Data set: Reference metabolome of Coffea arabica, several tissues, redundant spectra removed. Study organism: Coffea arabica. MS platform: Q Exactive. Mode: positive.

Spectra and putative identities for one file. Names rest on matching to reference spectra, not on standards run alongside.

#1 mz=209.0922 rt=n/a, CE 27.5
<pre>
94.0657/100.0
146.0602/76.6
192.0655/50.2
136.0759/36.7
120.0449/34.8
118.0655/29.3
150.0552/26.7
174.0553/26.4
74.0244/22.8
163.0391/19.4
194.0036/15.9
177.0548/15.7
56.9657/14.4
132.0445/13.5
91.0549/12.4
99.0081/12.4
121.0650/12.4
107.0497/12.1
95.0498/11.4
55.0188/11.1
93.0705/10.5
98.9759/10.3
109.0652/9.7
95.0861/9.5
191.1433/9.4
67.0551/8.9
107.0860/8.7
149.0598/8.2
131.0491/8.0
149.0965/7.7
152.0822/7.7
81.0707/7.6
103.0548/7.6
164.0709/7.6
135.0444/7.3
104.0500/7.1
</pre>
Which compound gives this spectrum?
C10H12N2O3, [M+H]+: Kynurenine or an isomer (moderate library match). Nc1ccccc1C(=O)CC(N)C(=O)O. Compound class: Organic oxygen compounds > Organooxygen compounds.
Fragment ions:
  192.0655 = C10H10NO3+ loss of NH3
  174.0553 = C10H8NO2+ loss of H2O + NH3
  164.0709 = C9H10NO2+ loss of CH3NO
  150.0552 = C8H8NO2+ loss of C2H5NO
  146.0602 = C9H8NO+ loss of CH5NO2
  136.0759 = C8H10NO+ loss of C2H3NO2
  132.0445 = C8H6NO+ loss of C2H7NO2
  120.0449 = C7H6NO+ loss of C3H7NO2
  118.0655 = C8H8N+ loss of C2H5NO3
  104.0500 = C7H6N+ loss of C3H7NO3
  99.0081 = C4H3O3+ loss of C6H10N2
  94.0657 = C6H8N+ loss of C4H5NO3
  91.0549 = C7H7+ loss of C3H6N2O3
  74.0244 = C2H4NO2+ loss of C8H9NO

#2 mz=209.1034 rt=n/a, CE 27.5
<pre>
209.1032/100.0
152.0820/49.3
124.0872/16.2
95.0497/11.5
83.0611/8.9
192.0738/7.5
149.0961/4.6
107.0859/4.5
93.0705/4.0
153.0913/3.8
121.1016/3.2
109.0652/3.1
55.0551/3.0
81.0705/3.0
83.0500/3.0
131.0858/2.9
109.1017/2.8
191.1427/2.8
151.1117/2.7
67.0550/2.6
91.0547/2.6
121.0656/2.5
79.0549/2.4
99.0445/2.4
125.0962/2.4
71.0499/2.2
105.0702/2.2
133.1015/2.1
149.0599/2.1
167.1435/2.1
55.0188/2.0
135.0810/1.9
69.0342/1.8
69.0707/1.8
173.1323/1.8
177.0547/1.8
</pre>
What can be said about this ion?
Composition C9H13N4O2+; not identified further. Confidence 1.00.
Fragment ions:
  209.1032 = C9H13N4O2+ precursor
  152.0820 = C7H10N3O+ loss of C2H3NO
  124.0872 = C6H10N3+ loss of C3H3NO2
  109.0652 = C7H9O+ loss of C2H4N4O
  99.0445 = C5H7O2+ loss of C4H6N4
  95.0497 = C6H7O+ loss of C3H6N4O
  93.0705 = C7H9+ loss of C2H4N4O2
  91.0547 = C7H7+ loss of C2H6N4O2
  83.0611 = C4H7N2+ loss of C5H6N2O2
  83.0500 = C5H7O+ loss of C4H6N4O
  81.0705 = C6H9+ loss of C3H4N4O2
  79.0549 = C6H7+ loss of C3H6N4O2
  71.0499 = C4H7O+ loss of C5H6N4O
  67.0550 = C5H7+ loss of C4H6N4O2
  55.0551 = C4H7+ loss of C5H6N4O2
  55.0188 = C3H3O+ loss of C6H10N4O

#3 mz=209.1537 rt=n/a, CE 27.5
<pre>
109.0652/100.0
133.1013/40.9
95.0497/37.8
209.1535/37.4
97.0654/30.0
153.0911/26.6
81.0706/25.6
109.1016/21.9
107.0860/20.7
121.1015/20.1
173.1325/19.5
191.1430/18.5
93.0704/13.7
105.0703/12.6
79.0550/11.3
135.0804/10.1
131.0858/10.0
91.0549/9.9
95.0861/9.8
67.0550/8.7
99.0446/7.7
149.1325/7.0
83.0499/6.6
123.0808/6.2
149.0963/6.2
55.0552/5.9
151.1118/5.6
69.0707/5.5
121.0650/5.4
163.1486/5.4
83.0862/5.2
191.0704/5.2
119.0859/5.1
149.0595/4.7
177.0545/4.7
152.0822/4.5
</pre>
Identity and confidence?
Composition C13H21O2+; not identified further. Confidence 1.00.
Fragment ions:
  209.1535 = C13H21O2+ precursor
  191.1430 = C13H19O+ loss of H2O
  173.1325 = C13H17+ loss of 2 H2O
  163.1486 = C12H19+ loss of CH2O2
  153.0911 = C9H13O2+ loss of C4H8
  151.1118 = C10H15O+ loss of C3H6O
  149.1325 = C11H17+ loss of C2H4O2
  149.0963 = C10H13O+ loss of C3H8O
  135.0804 = C9H11O+ loss of C4H10O
  133.1013 = C10H13+ loss of C3H8O2
  131.0858 = C10H11+ loss of C3H10O2
  123.0808 = C8H11O+ loss of C5H10O
  121.1015 = C9H13+ loss of C4H8O2
  121.0650 = C8H9O+ loss of C5H12O
  119.0859 = C9H11+ loss of C4H10O2
  109.1016 = C8H13+ loss of C5H8O2
  109.0652 = C7H9O+ loss of C6H12O
  107.0860 = C8H11+ loss of C5H10O2
  105.0703 = C8H9+ loss of C5H12O2
  99.0446 = C5H7O2+ loss of C8H14
  97.0654 = C6H9O+ loss of C7H12O
  95.0861 = C7H11+ loss of C6H10O2
  95.0497 = C6H7O+ loss of C7H14O
  93.0704 = C7H9+ loss of C6H12O2
  91.0549 = C7H7+ loss of C6H14O2
  83.0862 = C6H11+ loss of C7H10O2
  83.0499 = C5H7O+ loss of C8H14O
  81.0706 = C6H9+ loss of C7H12O2
  79.0550 = C6H7+ loss of C7H14O2
  69.0707 = C5H9+ loss of C8H12O2
  67.0550 = C5H7+ loss of C8H14O2
  55.0552 = C4H7+ loss of C9H14O2

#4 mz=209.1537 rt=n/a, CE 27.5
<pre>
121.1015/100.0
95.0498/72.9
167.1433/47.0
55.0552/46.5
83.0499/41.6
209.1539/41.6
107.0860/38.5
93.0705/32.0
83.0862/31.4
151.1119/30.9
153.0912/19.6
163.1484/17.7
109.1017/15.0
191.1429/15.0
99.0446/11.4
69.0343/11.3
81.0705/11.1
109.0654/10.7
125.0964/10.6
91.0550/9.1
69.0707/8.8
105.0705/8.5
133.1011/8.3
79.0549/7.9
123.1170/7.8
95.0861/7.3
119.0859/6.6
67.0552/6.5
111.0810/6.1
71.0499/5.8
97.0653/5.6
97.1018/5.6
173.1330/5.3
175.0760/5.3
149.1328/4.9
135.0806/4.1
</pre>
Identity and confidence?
Composition C13H21O2+; not identified further. Confidence 1.00.
Fragment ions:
  209.1539 = C13H21O2+ precursor
  191.1429 = C13H19O+ loss of H2O
  173.1330 = C13H17+ loss of 2 H2O
  167.1433 = C11H19O+ loss of C2H2O
  163.1484 = C12H19+ loss of CH2O2
  153.0912 = C9H13O2+ loss of C4H8
  151.1119 = C10H15O+ loss of C3H6O
  149.1328 = C11H17+ loss of C2H4O2
  135.0806 = C9H11O+ loss of C4H10O
  133.1011 = C10H13+ loss of C3H8O2
  125.0964 = C8H13O+ loss of C5H8O
  123.1170 = C9H15+ loss of C4H6O2
  121.1015 = C9H13+ loss of C4H8O2
  119.0859 = C9H11+ loss of C4H10O2
  111.0810 = C7H11O+ loss of C6H10O
  109.1017 = C8H13+ loss of C5H8O2
  109.0654 = C7H9O+ loss of C6H12O
  107.0860 = C8H11+ loss of C5H10O2
  105.0705 = C8H9+ loss of C5H12O2
  99.0446 = C5H7O2+ loss of C8H14
  97.1018 = C7H13+ loss of C6H8O2
  97.0653 = C6H9O+ loss of C7H12O
  95.0861 = C7H11+ loss of C6H10O2
  95.0498 = C6H7O+ loss of C7H14O
  93.0705 = C7H9+ loss of C6H12O2
  91.0550 = C7H7+ loss of C6H14O2
  83.0862 = C6H11+ loss of C7H10O2
  83.0499 = C5H7O+ loss of C8H14O
  81.0705 = C6H9+ loss of C7H12O2
  79.0549 = C6H7+ loss of C7H14O2
  71.0499 = C4H7O+ loss of C9H14O
  69.0707 = C5H9+ loss of C8H12O2
  69.0343 = C4H5O+ loss of C9H16O
  67.0552 = C5H7+ loss of C8H14O2
  55.0552 = C4H7+ loss of C9H14O2

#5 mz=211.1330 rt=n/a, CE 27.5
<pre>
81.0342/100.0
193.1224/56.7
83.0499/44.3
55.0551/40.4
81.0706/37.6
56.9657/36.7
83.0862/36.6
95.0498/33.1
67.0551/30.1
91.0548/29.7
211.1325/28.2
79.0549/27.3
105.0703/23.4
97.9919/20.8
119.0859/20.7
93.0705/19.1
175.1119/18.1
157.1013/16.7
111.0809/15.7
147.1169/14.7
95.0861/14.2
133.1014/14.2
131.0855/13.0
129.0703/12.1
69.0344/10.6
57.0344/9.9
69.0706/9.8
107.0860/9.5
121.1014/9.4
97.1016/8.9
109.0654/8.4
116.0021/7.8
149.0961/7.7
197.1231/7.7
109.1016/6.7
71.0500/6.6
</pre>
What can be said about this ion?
Composition C12H19O3+; not identified further. Confidence 1.00.
Fragment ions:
  211.1325 = C12H19O3+ precursor
  193.1224 = C12H17O2+ loss of H2O
  175.1119 = C12H15O+ loss of 2 H2O
  157.1013 = C12H13+ loss of 3 H2O
  149.0961 = C10H13O+ loss of C2H6O2
  147.1169 = C11H15+ loss of CH2O2 + H2O
  133.1014 = C10H13+ loss of C2H6O3
  131.0855 = C10H11+ loss of C2H8O3
  129.0703 = C10H9+ loss of C2H10O3
  121.1014 = C9H13+ loss of C3H6O3
  119.0859 = C9H11+ loss of C3H8O3
  111.0809 = C7H11O+ loss of C5H8O2
  109.1016 = C8H13+ loss of C4H6O3
  109.0654 = C7H9O+ loss of C5H10O2
  107.0860 = C8H11+ loss of C4H8O3
  105.0703 = C8H9+ loss of C4H10O3
  97.1016 = C7H13+ loss of C5H6O3
  95.0861 = C7H11+ loss of C5H8O3
  95.0498 = C6H7O+ loss of C6H12O2
  93.0705 = C7H9+ loss of C5H10O3
  91.0548 = C7H7+ loss of C5H12O3
  83.0862 = C6H11+ loss of C6H8O3
  83.0499 = C5H7O+ loss of C7H12O2
  81.0706 = C6H9+ loss of C6H10O3
  81.0342 = C5H5O+ loss of C7H14O2
  79.0549 = C6H7+ loss of C6H12O3
  71.0500 = C4H7O+ loss of C8H12O2
  69.0706 = C5H9+ loss of C7H10O3
  69.0344 = C4H5O+ loss of C8H14O2
  67.0551 = C5H7+ loss of C7H12O3
  57.0344 = C3H5O+ loss of C9H14O2
  55.0551 = C4H7+ loss of C8H12O3
Chance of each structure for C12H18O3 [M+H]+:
  47% 2-furan-octanoic acid, O=C(O)CCCCCCCc1ccco1
  53% something else
